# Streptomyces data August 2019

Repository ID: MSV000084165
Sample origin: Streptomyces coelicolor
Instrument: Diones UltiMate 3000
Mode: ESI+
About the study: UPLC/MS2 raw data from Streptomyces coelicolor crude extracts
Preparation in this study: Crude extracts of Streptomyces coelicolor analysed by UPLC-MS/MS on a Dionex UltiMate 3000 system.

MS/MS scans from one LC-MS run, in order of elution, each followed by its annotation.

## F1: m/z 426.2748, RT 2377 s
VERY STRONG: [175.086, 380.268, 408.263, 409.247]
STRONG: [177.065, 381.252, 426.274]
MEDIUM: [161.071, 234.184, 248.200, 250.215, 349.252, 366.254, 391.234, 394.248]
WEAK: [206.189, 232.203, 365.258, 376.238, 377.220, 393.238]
The ion is C25H36N3O3+.
Annotated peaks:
  426.274 precursor
  409.247 C25H33N2O3+
  408.263 C25H34N3O2+
  394.248 C24H32N3O2+
  381.252 C24H33N2O2+
  380.268 C24H34N3O+
  377.220 C24H29N2O2+
  366.254 C23H32N3O+
  250.215 C16H28NO+
  248.200 C16H26NO+
  234.184 C15H24NO+
  206.189 C14H24N+
  177.065 C9H9N2O2+
  175.086 C10H11N2O+
  161.071 C9H9N2O+

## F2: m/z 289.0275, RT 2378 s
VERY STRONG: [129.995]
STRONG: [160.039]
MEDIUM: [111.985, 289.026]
Ion formula probably C13H9N2O4S+.
Ranked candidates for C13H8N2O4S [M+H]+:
  O=C(O)c1csc(C(=O)c2c[nH]c3cc(O)ccc23)n1 (in silico): 8%
  O=C(O)c1csc(C(=O)c2c[nH]c3ccc(O)cc23)n1 (in silico): 6%
  none of these: 86%
Annotated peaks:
  289.026 precursor
  160.039 C9H6NO2+
  129.995 C4H4NO2S+
  111.985 C4H2NOS+

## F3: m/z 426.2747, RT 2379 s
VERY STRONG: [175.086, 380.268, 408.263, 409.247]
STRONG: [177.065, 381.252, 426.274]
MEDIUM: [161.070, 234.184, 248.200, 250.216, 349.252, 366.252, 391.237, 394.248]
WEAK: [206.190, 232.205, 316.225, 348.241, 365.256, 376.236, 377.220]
The ion is C25H36N3O3+.
Annotated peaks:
  426.274 precursor
  409.247 C25H33N2O3+
  408.263 C25H34N3O2+
  394.248 C24H32N3O2+
  391.237 C25H31N2O2+
  381.252 C24H33N2O2+
  380.268 C24H34N3O+
  366.252 C23H32N3O+
  348.241 C23H30N3+
  316.225 C20H30NO2+
  250.216 C16H28NO+
  248.200 C16H26NO+
  234.184 C15H24NO+
  177.065 C9H9N2O2+
  175.086 C10H11N2O+
  161.070 C9H9N2O+

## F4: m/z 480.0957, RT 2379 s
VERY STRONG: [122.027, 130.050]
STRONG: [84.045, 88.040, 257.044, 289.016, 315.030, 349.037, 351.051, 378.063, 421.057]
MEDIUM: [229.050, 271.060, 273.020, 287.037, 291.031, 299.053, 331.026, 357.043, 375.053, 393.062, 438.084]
Ion C21H22NO10S+, likely [M+H]+ of C21H21NO10S; structure open. Class: Carboxylic acids and derivatives.
Annotated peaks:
  438.084 C19H20NO9S+
  421.057 C19H17O9S+
  393.062 C18H17O8S+
  378.063 C17H16NO7S+
  375.053 C18H15O7S+
  357.043 C18H13O6S+
  351.051 C16H15O7S+
  349.037 C16H13O7S+
  331.026 C16H11O6S+
  291.031 C14H11O5S+
  289.016 C14H9O5S+
  273.020 C14H9O4S+
  271.060 C15H11O5+
  257.044 C14H9O5+
  229.050 C13H9O4+
  130.050 C5H8NO3+
  122.027 C3H8NO2S+
  88.040 C3H6NO2+
  84.045 C4H6NO+

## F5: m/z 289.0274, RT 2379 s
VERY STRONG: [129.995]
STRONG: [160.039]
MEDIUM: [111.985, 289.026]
Ion formula probably C13H9N2O4S+.
Ranked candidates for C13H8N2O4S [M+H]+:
  O=C(O)c1csc(C(=O)c2c[nH]c3cc(O)ccc23)n1 (in silico): 8%
  O=C(O)c1csc(C(=O)c2c[nH]c3ccc(O)cc23)n1 (in silico): 6%
  none of these: 86%
Annotated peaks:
  289.026 precursor
  160.039 C9H6NO2+
  129.995 C4H4NO2S+
  111.985 C4H2NOS+
